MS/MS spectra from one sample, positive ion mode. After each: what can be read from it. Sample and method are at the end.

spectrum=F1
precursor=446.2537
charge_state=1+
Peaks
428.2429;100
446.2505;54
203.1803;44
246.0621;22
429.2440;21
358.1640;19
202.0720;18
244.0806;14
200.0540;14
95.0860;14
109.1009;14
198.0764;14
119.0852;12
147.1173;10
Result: [M+H]+ of C25H35NO6; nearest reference CC=C(C)C1C=CC2CC(C)CC(C)C2C1C(O)=C1C(=O)NC(CC(C)(O)C(=O)O)C1=O, or a close isomer. Belongs to Lipids and lipid-like molecules / Prenol lipids. Retention 11.7 min.
Peak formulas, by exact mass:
- 446.2505: C25H36NO6+ (precursor)
- 428.2429: C25H34NO5+ loss of H2O
- 358.1640: C20H24NO5+ loss of C5H12O
- 244.0806: C10H14NO6+
- 203.1803: C15H23+
- 202.0720: C8H12NO5+
- 200.0540: C8H10NO5+
- 198.0764: C9H12NO4+
- 147.1173: C11H15+
- 119.0852: C9H11+
- 109.1009: C8H13+
- 95.0860: C7H11+

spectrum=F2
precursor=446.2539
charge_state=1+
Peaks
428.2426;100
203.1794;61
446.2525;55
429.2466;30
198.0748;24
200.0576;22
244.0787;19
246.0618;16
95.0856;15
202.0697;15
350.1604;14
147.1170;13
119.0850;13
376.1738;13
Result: C25H35NO6, [M+H]+: CC=C(C)C1C=CC2CC(C)CC(C)C2C1C(O)=C1C(=O)NC(CC(C)(O)C(=O)O)C1=O or an isomer (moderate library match). Belongs to Lipids and lipid-like molecules / Prenol lipids. Retention 11.7 min.
Peak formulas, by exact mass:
- 446.2525: C25H36NO6+ (precursor)
- 428.2426: C25H34NO5+ loss of H2O
- 376.1738: C20H26NO6+ loss of C5H10
- 350.1604: C18H24NO6+ loss of C7H12
- 203.1794: C15H23+
- 202.0697: C8H12NO5+
- 198.0748: C9H12NO4+
- 147.1170: C11H15+
- 119.0850: C9H11+
- 95.0856: C7H11+

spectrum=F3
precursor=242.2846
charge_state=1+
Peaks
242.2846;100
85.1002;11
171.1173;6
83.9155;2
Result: Ion formula C16H36N+; adduct and structure open. Class: Organonitrogen compounds. (p = 1.00). Retention 11.8 min.
Peak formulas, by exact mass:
- 242.2846: C16H36N+ (precursor)
- 85.1002: C6H13+ loss of C10H23N

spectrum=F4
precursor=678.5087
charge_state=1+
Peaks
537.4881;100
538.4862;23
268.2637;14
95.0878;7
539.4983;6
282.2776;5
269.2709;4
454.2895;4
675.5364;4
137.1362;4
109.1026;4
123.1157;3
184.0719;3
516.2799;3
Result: PE 31:0, C36H72NO8P, [M+H]+; phosphatidylethanolamine by its class-specific fragments. Retention 12.1 min.
Peak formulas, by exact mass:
- 539.4983: C34H67O4+ loss of C2H6NO4P
- 537.4881: C34H65O4+ loss of C2H8NO4P
- 282.2776: C18H36NO+
- 268.2637: C17H34NO+

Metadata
Organism: Homo sapiens
MS platform: maXis
This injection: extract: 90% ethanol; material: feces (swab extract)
Dataset: AMG 500 09202016
